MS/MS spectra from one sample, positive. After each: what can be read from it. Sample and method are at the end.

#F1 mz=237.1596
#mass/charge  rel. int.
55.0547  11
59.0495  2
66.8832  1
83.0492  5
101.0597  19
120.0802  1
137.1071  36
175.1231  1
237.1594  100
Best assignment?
Ion formula C13H21N2O2+; adduct and structure open. (p = 0.98). Eluted at 57 s.
Fragment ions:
  55.0547 C4H7+ (C9H14N2O2 lost)
  59.0495 C3H7O+ (C10H14N2O lost)
  83.0492 C5H7O+ (C8H14N2O lost)
  101.0597 C5H9O2+ (C8H12N2 lost)
  137.1071 C8H13N2+ (C5H8O2 lost)
  237.1594 precursor

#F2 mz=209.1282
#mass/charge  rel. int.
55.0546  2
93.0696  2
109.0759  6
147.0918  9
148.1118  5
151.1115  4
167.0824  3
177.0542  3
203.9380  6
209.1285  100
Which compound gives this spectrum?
Ion formula C11H17N2O2+; adduct and structure open. (p = 0.90). Eluted at 59 s.
Fragment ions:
  55.0546 C4H7+ (C7H10N2O2 lost)
  93.0696 C7H9+ (C4H8N2O2 lost)
  109.0759 C6H9N2+ (C5H8O2 lost)
  147.0918 C9H11N2+ (C2H6O2 lost)
  148.1118 C10H14N+ (CH3NO2 lost)
  151.1115 C10H15O+ (CH2N2O lost)
  167.0824 C8H11N2O2+ (C3H6 lost)
  209.1285 precursor

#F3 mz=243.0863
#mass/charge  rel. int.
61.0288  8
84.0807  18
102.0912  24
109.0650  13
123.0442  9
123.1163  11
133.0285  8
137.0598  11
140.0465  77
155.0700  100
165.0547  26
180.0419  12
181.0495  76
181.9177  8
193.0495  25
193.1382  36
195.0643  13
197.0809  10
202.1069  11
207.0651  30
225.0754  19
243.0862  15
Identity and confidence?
Level 4: C11H14O6 | [M+H]+. Eluted at 60 s.
Fragment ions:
  61.0288 C2H5O2+ (C9H10O4 lost)
  109.0650 C7H9O+ (C4H6O5 lost)
  123.0442 C7H7O2+ (C4H8O4 lost)
  133.0285 C8H5O2+ (C3H10O4 lost)
  137.0598 C8H9O2+ (C3H6O4 lost)
  140.0465 C7H8O3+•
  155.0700 C8H11O3+ (C3H4O3 lost)
  165.0547 C9H9O3+ (C2H6O3 lost)
  180.0419 C9H8O4+•
  181.0495 C9H9O4+ (C2H6O2 lost)
  193.0495 C10H9O4+ (CH6O2 lost)
  195.0643 C10H11O4+ (CH4O2 lost)
  197.0809 C10H13O4+ (CH2O2 lost)
  207.0651 C11H11O4+ (2 H2O lost)
  225.0754 C11H13O5+ (H2O lost)
  243.0862 precursor

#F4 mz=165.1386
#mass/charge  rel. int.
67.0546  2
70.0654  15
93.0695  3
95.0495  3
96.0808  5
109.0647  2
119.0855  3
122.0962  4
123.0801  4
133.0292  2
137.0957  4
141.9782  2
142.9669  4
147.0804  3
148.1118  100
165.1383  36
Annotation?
Ion formula C10H17N2+; adduct and structure open. (p = 1.00). Eluted at 62 s.
Fragment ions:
  70.0654 C4H8N+ (C6H9N lost)
  96.0808 C6H10N+ (C4H7N lost)
  122.0962 C8H12N+ (C2H5N lost)
  148.1118 C10H14N+ (NH3 lost)
  165.1383 precursor

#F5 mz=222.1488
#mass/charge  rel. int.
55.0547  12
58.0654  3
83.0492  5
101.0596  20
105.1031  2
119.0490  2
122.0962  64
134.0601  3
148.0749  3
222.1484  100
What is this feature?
Ion formula C13H20NO2+; adduct and structure open. (p = 1.00). Eluted at 62 s.
Fragment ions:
  55.0547 C4H7+ (C9H13NO2 lost)
  83.0492 C5H7O+ (C8H13NO lost)
  101.0596 C5H9O2+ (C8H11N lost)
  122.0962 C8H12N+ (C5H8O2 lost)
  134.0601 C8H8NO+ (C5H12O lost)
  148.0749 C9H10NO+ (C4H10O lost)
  222.1484 precursor

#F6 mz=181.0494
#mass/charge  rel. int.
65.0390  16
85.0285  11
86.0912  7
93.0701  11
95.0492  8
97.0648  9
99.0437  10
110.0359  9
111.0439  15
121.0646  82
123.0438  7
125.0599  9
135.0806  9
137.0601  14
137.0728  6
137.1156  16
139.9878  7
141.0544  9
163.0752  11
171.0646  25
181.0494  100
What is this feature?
Ion formula C9H9O4+; adduct and structure open. May be an in-source fragment. (p = 0.97). Eluted at 62 s.
Fragment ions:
  65.0390 C5H5+ (C4H4O4 lost)
  85.0285 C4H5O2+ (C5H4O2 lost)
  93.0701 C7H9+ (C2O4 lost)
  95.0492 C6H7O+ (C3H2O3 lost)
  97.0648 C6H9O+ (C3O3 lost)
  99.0437 C5H7O2+ (C4H2O2 lost)
  110.0359 C6H6O2+•
  111.0439 C6H7O2+ (C3H2O2 lost)
  123.0438 C7H7O2+ (C2H2O2 lost)
  125.0599 C7H9O2+ (C2O2 lost)
  137.0601 C8H9O2+ (CO2 lost)
  181.0494 precursor

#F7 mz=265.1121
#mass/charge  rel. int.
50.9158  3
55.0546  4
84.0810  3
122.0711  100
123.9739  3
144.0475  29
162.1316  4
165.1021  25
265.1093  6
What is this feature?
Ion formula C12H17N4OS+; adduct and structure open. (p = 1.00). Eluted at 64 s.
Fragment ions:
  55.0546 C4H7+
  122.0711 C6H8N3+ (C6H9NOS lost)
  144.0475 C6H10NOS+ (C6H7N3 lost)
  165.1021 C9H13N2O+ (C3H4N2S lost)
  265.1093 precursor

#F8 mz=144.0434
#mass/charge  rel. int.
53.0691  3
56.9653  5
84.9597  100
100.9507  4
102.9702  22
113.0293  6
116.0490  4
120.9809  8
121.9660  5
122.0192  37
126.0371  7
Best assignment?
Unknown. Eluted at 67 s.

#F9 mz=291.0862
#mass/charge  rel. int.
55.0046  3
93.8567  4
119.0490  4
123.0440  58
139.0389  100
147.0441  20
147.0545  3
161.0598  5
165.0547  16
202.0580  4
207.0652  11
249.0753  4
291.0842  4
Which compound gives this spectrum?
[M+H]+ of epicatechin (C15H14O6); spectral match. Oc1cc(O)c2c(c1)OC(c1ccc(O)c(O)c1)C(O)C2 The spectrum does not separate it from 3`,4,4`,5,7-Pentahydroxyflavan (Oc1cc(O)c2c(c1)OC(c1ccc(O)c(O)c1)CC2O). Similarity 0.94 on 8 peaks. Eluted at 72 s.
Fragment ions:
  119.0490 C8H7O+ (C7H8O5 lost)
  123.0440 C7H7O2+ (C8H8O4 lost)
  139.0389 C7H7O3+ (C8H8O3 lost)
  147.0441 C9H7O2+ (C6H8O4 lost)
  161.0598 C10H9O2+ (C5H6O4 lost)
  165.0547 C9H9O3+ (C6H6O3 lost)
  207.0652 C11H11O4+ (C4H4O2 lost)
  249.0753 C13H13O5+ (C2H2O lost)
  291.0842 precursor

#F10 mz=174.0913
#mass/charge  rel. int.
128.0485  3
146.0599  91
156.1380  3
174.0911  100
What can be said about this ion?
Ion C11H12NO+, likely [M+H]+ of C11H11NO; structure open. (p = 0.91). Eluted at 75 s.
Fragment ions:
  146.0599 C9H8NO+ (C2H4 lost)
  174.0911 precursor

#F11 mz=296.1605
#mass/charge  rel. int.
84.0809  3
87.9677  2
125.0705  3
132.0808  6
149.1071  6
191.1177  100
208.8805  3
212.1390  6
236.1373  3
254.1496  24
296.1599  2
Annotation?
Best ion formula, uncertain: C14H22N3O4+. (p = 0.80). Eluted at 77 s.
Fragment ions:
  132.0808 C9H10N+ (C5H12N2O4 lost)
  149.1071 C9H13N2+ (C5H9NO4 lost)
  191.1177 C11H15N2O+ (C3H7NO3 lost)
  212.1390 C10H18N3O2+ (C4H4O2 lost)
  254.1496 C12H20N3O3+ (C2H2O lost)
  296.1599 precursor

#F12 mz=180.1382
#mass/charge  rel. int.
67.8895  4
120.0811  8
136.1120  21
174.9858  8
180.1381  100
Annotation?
Ion formula C11H18NO+; adduct and structure open. (p = 0.98). Eluted at 78 s.
Fragment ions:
  120.0811 C8H10N+ (C3H8O lost)
  136.1120 C9H14N+ (C2H4O lost)
  180.1381 precursor

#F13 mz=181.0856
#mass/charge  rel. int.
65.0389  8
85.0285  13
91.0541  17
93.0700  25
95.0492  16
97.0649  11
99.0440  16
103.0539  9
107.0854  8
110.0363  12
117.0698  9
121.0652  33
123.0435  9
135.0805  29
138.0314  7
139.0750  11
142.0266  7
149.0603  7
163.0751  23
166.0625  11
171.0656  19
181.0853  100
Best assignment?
Ion formula C10H13O3+; adduct and structure open. (p = 1.00). Eluted at 79 s.
Fragment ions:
  65.0389 C5H5+ (C5H8O3 lost)
  85.0285 C4H5O2+ (C6H8O lost)
  91.0541 C7H7+ (C3H6O3 lost)
  93.0700 C7H9+ (C3H4O3 lost)
  95.0492 C6H7O+ (C4H6O2 lost)
  97.0649 C6H9O+ (C4H4O2 lost)
  99.0440 C5H7O2+ (C5H6O lost)
  103.0539 C8H7+ (C2H6O3 lost)
  107.0854 C8H11+ (C2H2O3 lost)
  110.0363 C6H6O2+•
  117.0698 C9H9+ (CH2O2 + H2O lost)
  121.0652 C8H9O+ (C2H4O2 lost)
  123.0435 C7H7O2+ (C3H6O lost)
  135.0805 C9H11O+ (CH2O2 lost)
  138.0314 C7H6O3+•
  139.0750 C8H11O2+ (C2H2O lost)
  149.0603 C9H9O2+ (CH4O lost)
  163.0751 C10H11O2+ (H2O lost)
  166.0625 C9H10O3+•
  181.0853 precursor

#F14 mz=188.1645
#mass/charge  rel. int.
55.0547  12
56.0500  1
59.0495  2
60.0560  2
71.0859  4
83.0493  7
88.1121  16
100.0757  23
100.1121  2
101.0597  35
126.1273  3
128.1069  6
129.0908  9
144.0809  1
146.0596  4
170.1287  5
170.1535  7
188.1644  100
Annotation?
Ion C10H22NO2+, likely [M+H]+ of C10H21NO2; structure open. (p = 0.95). Eluted at 82 s.
Fragment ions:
  55.0547 C4H7+ (C6H15NO2 lost)
  59.0495 C3H7O+ (C7H15NO lost)
  71.0859 C5H11+ (C5H11NO2 lost)
  83.0493 C5H7O+ (C5H15NO lost)
  88.1121 C5H14N+ (C5H8O2 lost)
  100.0757 C5H10NO+ (C5H12O lost)
  100.1121 C6H14N+ (C4H8O2 lost)
  101.0597 C5H9O2+ (C5H13N lost)
  126.1273 C8H16N+ (C2H6O2 lost)
  128.1069 C7H14NO+ (C3H8O lost)
  129.0908 C7H13O2+ (C3H9N lost)
  170.1535 C10H20NO+ (H2O lost)
  188.1644 precursor

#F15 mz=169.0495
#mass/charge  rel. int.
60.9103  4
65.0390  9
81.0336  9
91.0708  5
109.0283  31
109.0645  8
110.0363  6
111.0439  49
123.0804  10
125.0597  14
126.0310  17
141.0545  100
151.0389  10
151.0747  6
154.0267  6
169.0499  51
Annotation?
Ion C8H9O4+, likely [M+H]+ of C8H8O4; structure open. (p = 0.83). Eluted at 83 s.
Fragment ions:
  65.0390 C5H5+ (C3H4O4 lost)
  81.0336 C5H5O+ (C3H4O3 lost)
  109.0283 C6H5O2+ (C2H4O2 lost)
  111.0439 C6H7O2+ (C2H2O2 lost)
  125.0597 C7H9O2+ (CO2 lost)
  126.0310 C6H6O3+•
  141.0545 C7H9O3+ (CO lost)
  151.0389 C8H7O3+ (H2O lost)
  169.0499 precursor
Candidates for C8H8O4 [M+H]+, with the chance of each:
  2,6-Dimethoxyquinone, COC1=CC(=O)C=C(OC)C1=O (0.30)
  2,5-Dimethoxy-1,4-benzoquinone, COC1=CC(=O)C(OC)=CC1=O (0.17)
  4,5-dimethoxycyclohexa-3,5-diene-1,2-dione, COC1=CC(=O)C(=O)C=C1OC (0.09)
  3,5-dimethoxycyclohexa-3,5-diene-1,2-dione, COC1=CC(=O)C(=O)C(OC)=C1 (0.05)
  not listed (0.39)

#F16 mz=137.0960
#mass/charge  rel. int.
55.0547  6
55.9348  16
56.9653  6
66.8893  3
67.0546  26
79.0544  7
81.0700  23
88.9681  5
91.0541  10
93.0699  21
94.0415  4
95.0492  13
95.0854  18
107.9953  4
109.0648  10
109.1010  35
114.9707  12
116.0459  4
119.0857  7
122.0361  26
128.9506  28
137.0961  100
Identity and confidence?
Ion formula C9H13O+; adduct and structure open. (p = 1.00). Eluted at 86 s.
Fragment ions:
  55.0547 C4H7+ (C5H6O lost)
  67.0546 C5H7+ (C4H6O lost)
  79.0544 C6H7+ (C3H6O lost)
  81.0700 C6H9+ (C3H4O lost)
  91.0541 C7H7+ (C2H6O lost)
  93.0699 C7H9+ (C2H4O lost)
  94.0415 C6H6O+•
  95.0492 C6H7O+ (C3H6 lost)
  95.0854 C7H11+ (C2H2O lost)
  109.0648 C7H9O+ (C2H4 lost)
  109.1010 C8H13+ (CO lost)
  119.0857 C9H11+ (H2O lost)
  137.0961 precursor

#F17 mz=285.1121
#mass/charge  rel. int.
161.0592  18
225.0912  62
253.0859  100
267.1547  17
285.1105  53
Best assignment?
Ion formula C17H17O4+; adduct and structure open. (p = 1.00). Eluted at 98 s.
Fragment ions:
  161.0592 C10H9O2+ (C7H8O2 lost)
  225.0912 C15H13O2+ (C2H4O2 lost)
  253.0859 C16H13O3+ (CH4O lost)
  285.1105 precursor

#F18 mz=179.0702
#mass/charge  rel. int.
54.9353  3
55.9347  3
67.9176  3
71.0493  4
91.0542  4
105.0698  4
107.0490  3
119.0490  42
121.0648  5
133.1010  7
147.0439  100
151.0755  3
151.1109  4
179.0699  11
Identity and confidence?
Ion formula C10H11O3+; adduct and structure open. Class: Cinnamic acids and derivatives. (p = 1.00). Eluted at 99 s.
Fragment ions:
  91.0542 C7H7+ (C3H4O3 lost)
  119.0490 C8H7O+ (C2H4O2 lost)
  121.0648 C8H9O+ (C2H2O2 lost)
  147.0439 C9H7O2+ (CH4O lost)
  179.0699 precursor

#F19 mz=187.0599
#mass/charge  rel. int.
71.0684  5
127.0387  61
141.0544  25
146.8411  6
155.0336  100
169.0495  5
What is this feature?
Ion C8H11O5+, likely [M+H]+ of C8H10O5; structure open. (p = 0.96). Eluted at 101 s.
Fragment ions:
  127.0387 C6H7O3+ (C2H4O2 lost)
  141.0544 C7H9O3+ (CH2O2 lost)
  155.0336 C7H7O4+ (CH4O lost)
  169.0495 C8H9O4+ (H2O lost)
Candidates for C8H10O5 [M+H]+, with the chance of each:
  5,6-dimethoxybenzene-1,2,4-triol, COc1c(O)cc(O)c(O)c1OC (0.08)
  3,6-dimethoxybenzene-1,2,4-triol, COc1cc(O)c(OC)c(O)c1O (in silico) (0.07)
  2,4-dimethoxybenzene-1,3,5-triol, COc1c(O)cc(O)c(OC)c1O (0.04)
  4R-Talactone B, COC(=O)CC1=C(O)C(=O)OC1C (0.04)
  not listed (0.77)

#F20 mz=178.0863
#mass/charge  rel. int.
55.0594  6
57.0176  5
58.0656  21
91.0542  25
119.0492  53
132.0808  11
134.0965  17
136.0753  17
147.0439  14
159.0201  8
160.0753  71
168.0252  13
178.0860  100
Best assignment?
Ion formula C10H12NO2+; adduct and structure open. (p = 0.99). Eluted at 103 s.
Fragment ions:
  58.0656 C3H8N+ (C7H4O2 lost)
  91.0542 C7H7+ (C3H5NO2 lost)
  119.0492 C8H7O+ (C2H5NO lost)
  132.0808 C9H10N+ (CH2O2 lost)
  134.0965 C9H12N+ (CO2 lost)
  136.0753 C8H10NO+ (C2H2O lost)
  147.0439 C9H7O2+ (CH5N lost)
  160.0753 C10H10NO+ (H2O lost)
  178.0860 precursor

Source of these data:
Source given for the study: environmental samples
Acquired on: Q Exactive
Run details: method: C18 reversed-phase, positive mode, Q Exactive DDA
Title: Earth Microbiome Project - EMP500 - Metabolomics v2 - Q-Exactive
